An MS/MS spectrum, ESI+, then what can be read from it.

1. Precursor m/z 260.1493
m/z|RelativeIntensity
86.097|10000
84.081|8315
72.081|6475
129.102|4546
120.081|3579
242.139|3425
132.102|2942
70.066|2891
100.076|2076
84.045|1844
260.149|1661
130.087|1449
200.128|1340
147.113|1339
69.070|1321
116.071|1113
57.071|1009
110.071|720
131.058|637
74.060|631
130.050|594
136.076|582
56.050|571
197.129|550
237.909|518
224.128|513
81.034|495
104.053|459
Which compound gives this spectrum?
The ion is C12H22NO5+. Class: Carboxylic acids and derivatives. Confidence 0.94. It comes off at 1.3 min.
Fragment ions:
- 56.050: C3H6N+
- 57.071: C4H9+
- 69.070: C5H9+
- 70.066: C4H8N+
- 72.081: C4H10N+
- 74.060: C3H8NO+
- 81.034: C5H5O+
- 84.045: C4H6NO+
- 84.081: C5H10N+
- 86.097: C5H12N+
- 100.076: C5H10NO+
- 116.071: C5H10NO2+
- 130.050: C5H8NO3+
- 130.087: C6H12NO2+
- 132.102: C6H14NO2+
- 136.076: C8H10NO+
- 200.128: C10H18NO3+ (loss of C2H4O2)
- 224.128: C12H18NO3+ (loss of 2 H2O)
- 242.139: C12H20NO4+ (loss of H2O)
- 260.149: precursor

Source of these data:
Species: Mus musculus
MS platform: QExactive
Study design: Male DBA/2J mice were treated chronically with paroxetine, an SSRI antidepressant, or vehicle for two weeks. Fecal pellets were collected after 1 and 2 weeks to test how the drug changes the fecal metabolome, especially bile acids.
Material: feces
Time: 2 weeks
Strain: DBA/2J
Dataset: Mouse Paroxetine administration
